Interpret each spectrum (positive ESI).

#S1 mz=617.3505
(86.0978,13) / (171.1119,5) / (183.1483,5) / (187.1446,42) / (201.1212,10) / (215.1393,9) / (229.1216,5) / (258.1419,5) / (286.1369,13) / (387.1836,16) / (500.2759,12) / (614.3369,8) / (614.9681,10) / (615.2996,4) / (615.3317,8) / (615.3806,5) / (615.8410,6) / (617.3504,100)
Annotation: Unknown. It comes off at 201 s.

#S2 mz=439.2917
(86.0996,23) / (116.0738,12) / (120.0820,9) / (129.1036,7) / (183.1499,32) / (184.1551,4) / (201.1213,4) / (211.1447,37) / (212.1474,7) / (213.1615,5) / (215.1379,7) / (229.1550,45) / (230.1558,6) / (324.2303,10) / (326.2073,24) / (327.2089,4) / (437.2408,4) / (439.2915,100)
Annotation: Likely formula C22H38N4O5 ([M+H]+, ion C22H39N4O5+). Likely class: Polypeptides. It comes off at 204 s.
Peaks: 120.0820 C8H10N+; 129.1036 C6H13N2O+; 183.1499 C10H19N2O+; 211.1447 C11H19N2O2+; 213.1615 C11H21N2O2+; 229.1550 C11H21N2O3+; 324.2303 C17H30N3O3+ (loss of C5H9NO2); 326.2073 C16H28N3O4+ (loss of C6H11NO); 439.2915 precursor
Possible structures for C22H38N4O5 [M+H]+ (probability): CCC(C)C(N)C(=O)N1CCCC1C(=O)NC(CC(C)C)C(=O)N1CCCC1C(=O)O (in silico) 0.07; CC(C)CC(N)C(=O)N1CCCC1C(=O)NC(CC(C)C)C(=O)N1CCCC1C(=O)O (in silico) 0.06; CCC(C)C(NC(=O)C1CCCN1C(=O)C(N)CC(C)C)C(=O)N1CCCC1C(=O)O (in silico) 0.04; none of these 0.83

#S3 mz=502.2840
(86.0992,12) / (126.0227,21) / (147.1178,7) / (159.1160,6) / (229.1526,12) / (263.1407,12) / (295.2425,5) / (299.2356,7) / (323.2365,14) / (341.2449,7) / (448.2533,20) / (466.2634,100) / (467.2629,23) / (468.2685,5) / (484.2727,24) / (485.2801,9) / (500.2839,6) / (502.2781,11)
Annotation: Likely formula C25H43NO7S ([M+H]+, ion C25H44NO7S+). Likely class: Steroids and steroid derivatives. It comes off at 213 s.
Peaks: 126.0227 C2H8NO3S+; 147.1178 C11H15+; 295.2425 C22H31+; 323.2365 C23H31O+ (loss of C2H13NO6S); 448.2533 C25H38NO4S+ (loss of 3 H2O); 466.2634 C25H40NO5S+ (loss of 2 H2O); 484.2727 C25H42NO6S+ (loss of H2O)
Possible structures for C25H43NO7S [M+H]+ (probability): CC(CC(=O)NCCS(=O)(=O)O)C1CCC2C3C(O)C(O)C4CC(O)CCC4(C)C3CCC12C (in silico) 0.14; CC(CC(=O)NCCS(=O)(=O)O)C1CCC2C3C(O)CC4CC(O)CCC4(C)C3CC(O)C12C 0.06; none of these 0.80

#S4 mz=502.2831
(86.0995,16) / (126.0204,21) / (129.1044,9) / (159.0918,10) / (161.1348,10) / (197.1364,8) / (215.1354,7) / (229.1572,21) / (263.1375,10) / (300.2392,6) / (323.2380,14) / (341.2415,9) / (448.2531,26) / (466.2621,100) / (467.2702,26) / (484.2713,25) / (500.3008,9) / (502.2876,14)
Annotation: Likely formula C25H43NO7S ([M+H]+, ion C25H44NO7S+). Likely class: Steroids and steroid derivatives. It comes off at 214 s.
Peaks: 197.1364 C12H21S+; 323.2380 C23H31O+ (loss of C2H13NO6S); 448.2531 C25H38NO4S+ (loss of 3 H2O); 466.2621 C25H40NO5S+ (loss of 2 H2O); 467.2702 C25H41NO5S+•; 502.2876 precursor
Possible structures for C25H43NO7S [M+H]+ (probability): CC(CC(=O)NCCS(=O)(=O)O)C1CCC2C3C(O)C(O)C4CC(O)CCC4(C)C3CCC12C (in silico) 0.11; CC(CC(=O)NCCS(=O)(=O)O)C1CCC2C3C(O)CC4CC(O)CCC4(C)C3CC(O)C12C 0.04; CC12CCC(O)CC1CC(O)C1C2CC(O)C2(C)C(CCCC(=O)NCCS(=O)(=O)O)CCC12 0.03; none of these 0.82

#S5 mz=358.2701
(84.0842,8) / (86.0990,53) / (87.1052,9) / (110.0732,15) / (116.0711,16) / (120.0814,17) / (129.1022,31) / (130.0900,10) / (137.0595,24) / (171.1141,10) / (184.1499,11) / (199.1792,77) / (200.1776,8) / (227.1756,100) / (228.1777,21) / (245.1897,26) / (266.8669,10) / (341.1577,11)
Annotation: Ion formula C18H36N3O4+; adduct and structure open. It comes off at 215 s.
Peaks: 116.0711 C5H10NO2+; 120.0814 C8H10N+; 129.1022 C6H13N2O+; 137.0595 C8H9O2+; 171.1141 C8H15N2O2+ (loss of C10H21NO2); 227.1756 C12H23N2O2+ (loss of C6H13NO2)
Possible structures for C18H35N3O4 [M+H]+ (probability): Leu-leu-leu, CC(C)CC(N)C(=O)NC(CC(C)C)C(=O)NC(CC(C)C)C(=O)O 0.14; Ile-Ile-Ile, CCC(C)C(N)C(=O)NC(C(=O)NC(C(=O)O)C(C)CC)C(C)CC 0.14; Leu-Leu-Ile, CCC(C)C(NC(=O)C(CC(C)C)NC(=O)C(N)CC(C)C)C(=O)O 0.06; Leu-Ile-Ile, CCC(C)C(NC(=O)C(NC(=O)C(N)CC(C)C)C(C)CC)C(=O)O 0.06; Ile-Ile-Leu, CCC(C)C(N)C(=O)NC(C(=O)NC(CC(C)C)C(=O)O)C(C)CC 0.05; none of these 0.55

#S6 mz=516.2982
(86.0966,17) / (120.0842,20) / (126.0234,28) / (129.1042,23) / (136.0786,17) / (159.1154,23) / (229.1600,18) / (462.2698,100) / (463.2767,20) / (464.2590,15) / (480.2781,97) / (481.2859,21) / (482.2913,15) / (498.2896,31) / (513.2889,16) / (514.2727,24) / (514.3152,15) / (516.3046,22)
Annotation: Ion formula C26H46NO7S+; adduct and structure open. Likely class: Steroids and steroid derivatives. It comes off at 221 s.
Peaks: 86.0966 C5H12N+; 120.0842 C5H14NS+; 126.0234 C2H8NO3S+; 136.0786 C5H14NOS+; 229.1600 C16H21O+; 462.2698 C26H40NO4S+ (loss of 3 H2O); 464.2590 C26H40O5S+•; 480.2781 C26H42NO5S+ (loss of 2 H2O); 481.2859 C26H43NO5S+•; 498.2896 C26H44NO6S+ (loss of H2O); 516.3046 precursor
Possible structures for C26H45NO7S [M+H]+ (probability): taurohyocholic acid, CC(CCC(=O)NCCS(=O)(=O)O)C1CCC2C3C(O)C(O)C4CC(O)CCC4(C)C3CCC12C 0.13; CC(CCC(=O)NCCS(=O)(=O)O)C1CCC2C3(O)CCC4CC(O)CCC4(C)C3CC(O)C12C 0.09; none of these 0.78

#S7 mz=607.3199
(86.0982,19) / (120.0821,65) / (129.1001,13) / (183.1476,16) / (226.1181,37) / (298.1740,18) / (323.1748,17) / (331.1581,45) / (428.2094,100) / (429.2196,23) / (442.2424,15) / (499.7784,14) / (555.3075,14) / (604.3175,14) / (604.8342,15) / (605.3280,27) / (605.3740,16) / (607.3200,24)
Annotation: Not annotated. It comes off at 221 s.

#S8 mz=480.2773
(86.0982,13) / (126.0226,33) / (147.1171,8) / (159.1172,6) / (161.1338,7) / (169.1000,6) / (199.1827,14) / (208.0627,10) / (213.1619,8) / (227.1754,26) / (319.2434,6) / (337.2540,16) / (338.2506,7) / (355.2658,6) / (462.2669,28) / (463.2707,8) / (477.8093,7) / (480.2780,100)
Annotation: Ion formula C26H42NO5S+; adduct and structure open. Likely class: Steroids and steroid derivatives. It comes off at 229 s.
Peaks: 126.0226 C2H8NO3S+; 147.1171 C11H15+; 159.1172 C12H15+; 161.1338 C12H17+; 319.2434 C24H31+ (loss of C2H11NO5S); 337.2540 C24H33O+ (loss of C2H9NO4S); 355.2658 C24H35O2+ (loss of C2H7NO3S); 462.2669 C26H40NO4S+ (loss of H2O); 480.2780 precursor

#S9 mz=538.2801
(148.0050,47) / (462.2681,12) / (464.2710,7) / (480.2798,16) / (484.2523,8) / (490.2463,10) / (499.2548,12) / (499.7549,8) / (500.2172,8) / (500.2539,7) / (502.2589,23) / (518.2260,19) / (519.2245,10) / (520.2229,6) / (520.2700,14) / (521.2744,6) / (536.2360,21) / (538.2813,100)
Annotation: Likely formula C26H45NO7S ([M+Na]+, ion C26H45NNaO7S+). Likely class: Steroids and steroid derivatives. It comes off at 231 s.
Peaks: 148.0050 C2H7NNaO3S+; 464.2710 C22H42NO7S+ (loss of C4H3Na); 520.2700 C26H43NNaO6S+ (loss of H2O); 538.2813 precursor
Possible structures for C26H45NO7S [M+Na]+ (probability): taurohyocholic acid, CC(CCC(=O)NCCS(=O)(=O)O)C1CCC2C3C(O)C(O)C4CC(O)CCC4(C)C3CCC12C 0.07; CC(CCC(=O)NCCS(=O)(=O)O)C1CCC2C3(O)CCC4CC(O)CCC4(C)C3CC(O)C12C 0.04; none of these 0.89

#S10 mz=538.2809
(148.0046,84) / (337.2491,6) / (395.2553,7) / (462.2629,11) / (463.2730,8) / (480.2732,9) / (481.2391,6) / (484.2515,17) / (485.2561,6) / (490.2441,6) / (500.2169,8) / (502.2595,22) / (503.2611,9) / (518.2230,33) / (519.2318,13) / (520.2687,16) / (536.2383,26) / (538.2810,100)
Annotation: Likely formula C26H45NO7S ([M+Na]+, ion C26H45NNaO7S+). Likely class: Steroids and steroid derivatives. It comes off at 233 s.
Peaks: 148.0046 C2H7NNaO3S+; 538.2810 precursor
Possible structures for C26H45NO7S [M+Na]+ (probability): taurohyocholic acid, CC(CCC(=O)NCCS(=O)(=O)O)C1CCC2C3C(O)C(O)C4CC(O)CCC4(C)C3CCC12C 0.08; CC(CCC(=O)NCCS(=O)(=O)O)C1CCC2C3(O)CCC4CC(O)CCC4(C)C3CC(O)C12C 0.04; none of these 0.88

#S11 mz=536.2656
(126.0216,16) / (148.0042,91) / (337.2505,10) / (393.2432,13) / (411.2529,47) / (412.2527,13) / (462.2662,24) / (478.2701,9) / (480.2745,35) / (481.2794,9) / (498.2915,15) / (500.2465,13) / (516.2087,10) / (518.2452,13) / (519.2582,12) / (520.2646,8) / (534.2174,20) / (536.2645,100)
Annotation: Likely formula C26H43NO7S ([M+Na]+, ion C26H43NNaO7S+). Likely class: Steroids and steroid derivatives. It comes off at 245 s.
Peaks: 126.0216 C2H8NO3S+; 337.2505 C22H34NaO+ (loss of C4H9NO6S); 411.2529 C24H36NaO4+ (loss of C2H7NO3S); 462.2662 C24H41NNaO4S+ (loss of C2H2O3); 480.2745 C24H43NNaO5S+ (loss of C2O2); 536.2645 precursor
Possible structures for C26H43NO7S [M+Na]+ (probability): 7-oxo-taurodeoxycholate, CC(CCC(=O)NCCS(=O)(=O)O)C1CCC2C3C(=O)CC4CC(O)CCC4(C)C3CC(O)C12C 0.43; none of these 0.57

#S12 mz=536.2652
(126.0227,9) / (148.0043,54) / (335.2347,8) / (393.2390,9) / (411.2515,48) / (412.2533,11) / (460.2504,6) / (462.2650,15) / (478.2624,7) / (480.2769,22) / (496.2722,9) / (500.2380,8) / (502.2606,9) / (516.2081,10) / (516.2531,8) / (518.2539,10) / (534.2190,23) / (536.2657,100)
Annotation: Likely formula C26H43NO7S ([M+Na]+, ion C26H43NNaO7S+). Likely class: Steroids and steroid derivatives. It comes off at 246 s.
Peaks: 126.0227 C2H8NO3S+; 335.2347 C22H32NaO+; 411.2515 C24H36NaO4+ (loss of C2H7NO3S); 460.2504 C24H39NNaO4S+ (loss of C2H4O3); 462.2650 C24H41NNaO4S+ (loss of C2H2O3); 480.2769 C24H43NNaO5S+ (loss of C2O2); 518.2539 C26H41NNaO6S+ (loss of H2O); 536.2657 precursor
Possible structures for C26H43NO7S [M+Na]+ (probability): 7-oxo-taurodeoxycholate, CC(CCC(=O)NCCS(=O)(=O)O)C1CCC2C3C(=O)CC4CC(O)CCC4(C)C3CC(O)C12C 0.43; none of these 0.57

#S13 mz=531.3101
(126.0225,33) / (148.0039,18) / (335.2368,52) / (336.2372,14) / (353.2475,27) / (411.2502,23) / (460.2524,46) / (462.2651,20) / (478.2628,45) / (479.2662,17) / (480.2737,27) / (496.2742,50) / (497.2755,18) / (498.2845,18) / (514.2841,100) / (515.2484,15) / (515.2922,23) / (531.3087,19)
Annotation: Likely formula C26H43NO7S ([M+NH4]+, ion C26H47N2O7S+). Likely class: Steroids and steroid derivatives. It comes off at 247 s.
Peaks: 126.0225 C2H8NO3S+; 460.2524 C26H38NO4S+ (loss of H9NO3); 478.2628 C26H40NO5S+ (loss of 2 H2O + NH3); 496.2742 C26H42NO6S+ (loss of H2O + NH3); 514.2841 C26H44NO7S+ (loss of NH3); 515.2922 C26H45NO7S+•; 531.3087 precursor
Possible structures for C26H43NO7S [M+NH4]+ (probability): 7-oxo-taurodeoxycholate, CC(CCC(=O)NCCS(=O)(=O)O)C1CCC2C3C(=O)CC4CC(O)CCC4(C)C3CC(O)C12C 0.19; none of these 0.81

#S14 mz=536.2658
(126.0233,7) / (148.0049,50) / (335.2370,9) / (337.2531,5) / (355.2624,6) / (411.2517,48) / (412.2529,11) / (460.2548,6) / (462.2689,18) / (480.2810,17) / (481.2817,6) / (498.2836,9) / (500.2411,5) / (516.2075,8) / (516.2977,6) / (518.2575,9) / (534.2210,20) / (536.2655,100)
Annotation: Likely formula C26H43NO7S ([M+Na]+, ion C26H43NNaO7S+). Likely class: Steroids and steroid derivatives. It comes off at 247 s.
Peaks: 126.0233 C2H8NO3S+; 148.0049 C2H7NNaO3S+; 355.2624 C22H36NaO2+ (loss of C4H7NO5S); 411.2517 C24H36NaO4+ (loss of C2H7NO3S); 460.2548 C26H38NO4S+ (loss of H5NaO3); 518.2575 C26H41NNaO6S+ (loss of H2O); 536.2655 precursor
Possible structures for C26H43NO7S [M+Na]+ (probability): 7-oxo-taurodeoxycholate, CC(CCC(=O)NCCS(=O)(=O)O)C1CCC2C3C(=O)CC4CC(O)CCC4(C)C3CC(O)C12C 0.43; none of these 0.57

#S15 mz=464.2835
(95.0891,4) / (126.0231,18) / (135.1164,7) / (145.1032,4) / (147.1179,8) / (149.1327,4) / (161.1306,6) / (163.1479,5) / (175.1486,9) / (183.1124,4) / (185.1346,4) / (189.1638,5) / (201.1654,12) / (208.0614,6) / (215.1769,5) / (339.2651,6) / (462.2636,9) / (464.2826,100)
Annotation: Ion formula C26H42NO4S+; adduct and structure open. Likely class: Steroids and steroid derivatives. It comes off at 256 s.
Peaks: 126.0231 C2H8NO3S+; 135.1164 C10H15+; 147.1179 C11H15+; 149.1327 C11H17+; 163.1479 C12H19+; 175.1486 C13H19+; 189.1638 C14H21+; 201.1654 C15H21+; 208.0614 C10H10NO4+; 464.2826 precursor

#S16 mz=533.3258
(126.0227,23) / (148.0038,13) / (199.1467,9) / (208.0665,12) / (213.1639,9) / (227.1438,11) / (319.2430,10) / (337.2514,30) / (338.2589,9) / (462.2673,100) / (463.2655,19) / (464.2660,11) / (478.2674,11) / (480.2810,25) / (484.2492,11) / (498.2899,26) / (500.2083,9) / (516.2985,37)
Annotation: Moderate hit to Taurocholic acid, CC(CCC(O)=NCCS(=O)(=O)O)C1CCC2C3C(O)CC4CC(O)CCC4(C)C3CC(O)C12C; C26H45NO7S as [M+NH4]+. The formula is firmer than the structure. (Steroids and steroid derivatives). It comes off at 261 s.
Peaks: 126.0227 C2H8NO3S+; 208.0665 C10H12N2OS+•; 213.1639 C16H21+; 227.1438 C16H19O+; 462.2673 C26H40NO4S+ (loss of H9NO3); 463.2655 C25H39N2O4S+ (loss of CH10O3); 480.2810 C26H42NO5S+ (loss of 2 H2O + NH3); 498.2899 C26H44NO6S+ (loss of H2O + NH3); 516.2985 C26H46NO7S+ (loss of NH3)

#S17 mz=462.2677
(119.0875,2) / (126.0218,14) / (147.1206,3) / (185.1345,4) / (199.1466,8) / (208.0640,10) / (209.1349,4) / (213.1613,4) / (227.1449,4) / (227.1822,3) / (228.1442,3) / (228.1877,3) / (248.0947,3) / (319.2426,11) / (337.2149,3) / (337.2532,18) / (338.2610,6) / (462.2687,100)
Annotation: Ion formula C26H40NO4S+; adduct and structure open. Likely class: Steroids and steroid derivatives. It comes off at 267 s.
Peaks: 126.0218 C2H8NO3S+; 147.1206 C8H19S+; 208.0640 C7H14NO4S+; 227.1449 C16H19O+; 228.1877 C17H24+•; 248.0947 C10H18NO4S+; 319.2426 C24H31+ (loss of C2H9NO4S); 337.2532 C24H33O+ (loss of C2H7NO3S); 338.2610 C24H34O+•; 462.2687 precursor

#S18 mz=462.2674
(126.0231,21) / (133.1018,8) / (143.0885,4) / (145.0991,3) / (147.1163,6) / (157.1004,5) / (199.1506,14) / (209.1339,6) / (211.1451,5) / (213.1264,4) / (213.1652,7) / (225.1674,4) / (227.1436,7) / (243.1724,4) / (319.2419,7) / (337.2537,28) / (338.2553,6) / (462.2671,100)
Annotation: Ion formula C26H40NO4S+; adduct and structure open. Likely class: Steroids and steroid derivatives. It comes off at 268 s.
Peaks: 126.0231 C2H8NO3S+; 133.1018 C10H13+; 143.0885 C8H15S+; 209.1339 C16H17+; 213.1652 C16H21+; 225.1674 C14H25S+; 227.1436 C16H19O+; 319.2419 C24H31+ (loss of C2H9NO4S); 337.2537 C24H33O+ (loss of C2H7NO3S); 462.2671 precursor

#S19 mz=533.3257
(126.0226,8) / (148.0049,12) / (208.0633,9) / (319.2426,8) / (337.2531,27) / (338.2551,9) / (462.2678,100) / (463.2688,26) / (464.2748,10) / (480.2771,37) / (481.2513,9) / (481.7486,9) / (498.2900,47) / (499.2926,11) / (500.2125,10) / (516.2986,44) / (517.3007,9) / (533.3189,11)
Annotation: Tentative: Taurocholic acid (C26H45NO7S, [M+NH4]+), CC(CCC(O)=NCCS(=O)(=O)O)C1CCC2C3C(O)CC4CC(O)CCC4(C)C3CC(O)C12C, or a close isomer. Compound class: Lipids and lipid-like molecules / Steroids and steroid derivatives. It comes off at 270 s.
Peaks: 126.0226 C2H8NO3S+; 462.2678 C26H40NO4S+ (loss of H9NO3); 480.2771 C26H42NO5S+ (loss of 2 H2O + NH3); 498.2900 C26H44NO6S+ (loss of H2O + NH3); 516.2986 C26H46NO7S+ (loss of NH3)

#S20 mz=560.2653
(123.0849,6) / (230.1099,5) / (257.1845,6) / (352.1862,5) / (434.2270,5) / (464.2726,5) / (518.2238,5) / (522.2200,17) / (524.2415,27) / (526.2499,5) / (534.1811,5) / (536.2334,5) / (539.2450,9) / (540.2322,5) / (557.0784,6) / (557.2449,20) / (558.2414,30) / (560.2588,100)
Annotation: No annotation. It comes off at 287 s.

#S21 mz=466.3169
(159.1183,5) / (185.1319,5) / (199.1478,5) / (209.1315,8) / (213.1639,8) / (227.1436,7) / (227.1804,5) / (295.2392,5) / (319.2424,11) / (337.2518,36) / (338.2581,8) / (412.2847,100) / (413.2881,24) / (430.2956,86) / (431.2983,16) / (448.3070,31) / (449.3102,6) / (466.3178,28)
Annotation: Level 2: glycocholic acid | C26H43NO6 | [M+H]+ | CC(CCC(=O)NCC(=O)O)C1CCC2C3C(O)CC4CC(O)CCC4(C)C3CC(O)C12C. Class: Steroids and steroid derivatives. It comes off at 308 s.
Peaks: 159.1183 C12H15+; 199.1478 C15H19+; 213.1639 C16H21+; 227.1436 C16H19O+; 227.1804 C17H23+; 319.2424 C24H31+ (loss of C2H13NO6); 412.2847 C26H38NO3+ (loss of 3 H2O); 430.2956 C26H40NO4+ (loss of 2 H2O); 448.3070 C26H42NO5+ (loss of H2O); 466.3178 precursor

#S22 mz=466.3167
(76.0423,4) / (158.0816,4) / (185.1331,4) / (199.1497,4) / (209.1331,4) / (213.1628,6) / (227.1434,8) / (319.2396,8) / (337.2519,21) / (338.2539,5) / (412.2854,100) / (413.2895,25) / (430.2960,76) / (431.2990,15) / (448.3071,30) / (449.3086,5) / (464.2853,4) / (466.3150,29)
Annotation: Level 2: glycocholic acid | C26H43NO6 | [M+H]+ | CC(CCC(=O)NCC(=O)O)C1CCC2C3C(O)CC4CC(O)CCC4(C)C3CC(O)C12C. Class: Lipids and lipid-like molecules > Steroids and steroid derivatives. It comes off at 309 s.
Peaks: 158.0816 C7H12NO3+ (*C(C)CCC(=O)NCC(=O)O); 185.1331 C14H17+; 199.1497 C15H19+; 209.1331 C16H17+; 227.1434 C16H19O+; 412.2854 C26H38NO3+ (loss of 3 H2O); 430.2960 C26H40NO4+ (loss of 2 H2O); 448.3071 C26H42NO5+ (loss of H2O); 466.3150 precursor

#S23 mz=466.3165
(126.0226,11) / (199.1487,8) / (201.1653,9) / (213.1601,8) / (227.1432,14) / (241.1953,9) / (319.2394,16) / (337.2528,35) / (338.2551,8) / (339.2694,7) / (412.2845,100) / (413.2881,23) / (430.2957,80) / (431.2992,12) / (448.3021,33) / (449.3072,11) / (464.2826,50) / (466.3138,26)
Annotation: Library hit: glycocholic acid; C26H43NO6; [M+H]+; C(=O)(CCC(C)C1CCC2C3C(O)CC4CC(O)CCC4(C)C3CC(O)C12C)NCC(=O)O. Class: Steroids and steroid derivatives. It comes off at 310 s.
Peaks: 199.1487 C15H19+; 201.1653 C15H21+; 227.1432 C16H19O+; 241.1953 C18H25+; 337.2528 C24H33O+ (loss of C2H11NO5); 412.2845 C26H38NO3+ (loss of 3 H2O); 430.2957 C26H40NO4+ (loss of 2 H2O); 466.3138 precursor

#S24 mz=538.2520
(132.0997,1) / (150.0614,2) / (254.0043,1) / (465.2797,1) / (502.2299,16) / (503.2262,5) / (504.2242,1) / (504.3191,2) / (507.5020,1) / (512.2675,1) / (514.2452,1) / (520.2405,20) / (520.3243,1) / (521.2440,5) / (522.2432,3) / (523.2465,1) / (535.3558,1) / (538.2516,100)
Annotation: No annotation. It comes off at 327 s.

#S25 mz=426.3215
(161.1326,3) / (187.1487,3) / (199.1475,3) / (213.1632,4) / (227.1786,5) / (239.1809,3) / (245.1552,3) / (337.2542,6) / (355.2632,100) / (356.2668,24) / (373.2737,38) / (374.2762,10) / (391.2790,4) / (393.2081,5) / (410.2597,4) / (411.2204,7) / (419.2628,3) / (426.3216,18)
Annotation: C24H40O5, seen as [M+NH4]+. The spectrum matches cholic acid, CC(CCC(=O)O)C1CCC2C3C(O)CC4CC(O)CCC4(C)C3CC(O)C12C (MSI level 2). Belongs to Steroids and steroid derivatives. It comes off at 344 s.
Peaks: 161.1326 C12H17+; 337.2542 C24H33O+ (loss of H11NO4); 355.2632 C24H35O2+ (loss of H9NO3); 373.2737 C24H37O3+ (loss of 2 H2O + NH3); 426.3216 precursor

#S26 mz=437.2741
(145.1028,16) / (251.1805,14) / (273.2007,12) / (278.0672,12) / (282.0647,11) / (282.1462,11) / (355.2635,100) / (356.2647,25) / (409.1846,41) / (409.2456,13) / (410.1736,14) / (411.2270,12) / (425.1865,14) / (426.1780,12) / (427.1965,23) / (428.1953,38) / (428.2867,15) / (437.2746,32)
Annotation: Not annotated. It comes off at 351 s.

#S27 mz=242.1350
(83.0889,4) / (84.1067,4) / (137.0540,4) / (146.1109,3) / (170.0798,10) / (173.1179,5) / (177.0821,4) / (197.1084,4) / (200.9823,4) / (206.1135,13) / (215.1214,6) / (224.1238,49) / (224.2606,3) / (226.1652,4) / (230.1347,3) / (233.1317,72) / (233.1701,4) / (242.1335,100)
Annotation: Unknown. It comes off at 354 s.

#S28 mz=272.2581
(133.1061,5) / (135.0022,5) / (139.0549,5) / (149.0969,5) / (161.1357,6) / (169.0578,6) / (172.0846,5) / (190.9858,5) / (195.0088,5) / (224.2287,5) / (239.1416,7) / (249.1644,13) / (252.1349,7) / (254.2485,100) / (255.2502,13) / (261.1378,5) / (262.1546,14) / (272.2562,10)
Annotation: Ion formula C16H34NO2+; adduct and structure open. It comes off at 372 s.
Peaks: 254.2485 C16H32NO+ (loss of H2O); 272.2562 precursor

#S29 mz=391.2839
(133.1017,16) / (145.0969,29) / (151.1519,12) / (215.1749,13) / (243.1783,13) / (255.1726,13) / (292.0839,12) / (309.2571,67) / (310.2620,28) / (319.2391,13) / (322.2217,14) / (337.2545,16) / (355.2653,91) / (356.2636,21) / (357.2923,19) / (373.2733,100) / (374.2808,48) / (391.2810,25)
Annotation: Ion formula C24H39O4+; adduct and structure open. Likely class: Steroids and steroid derivatives. It comes off at 381 s.
Peaks: 133.1017 C10H13+; 309.2571 C23H33+ (loss of CH6O4); 337.2545 C24H33O+ (loss of 3 H2O); 355.2653 C24H35O2+ (loss of 2 H2O); 373.2733 C24H37O3+ (loss of H2O)

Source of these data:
Organism or sample type: Mus musculus
Acquired on: maXis
Sample: strain: C57Bl/6; time: 11 months; genotype: Cd8a knockout; method: reverse phase C18, ESI positive, maXis Impact HD; material: feces; extract: ethanol-water (9:1); antibiotics: none; health: SI, NASH, obese, CD8KO; treatment: high-fat diet
Project: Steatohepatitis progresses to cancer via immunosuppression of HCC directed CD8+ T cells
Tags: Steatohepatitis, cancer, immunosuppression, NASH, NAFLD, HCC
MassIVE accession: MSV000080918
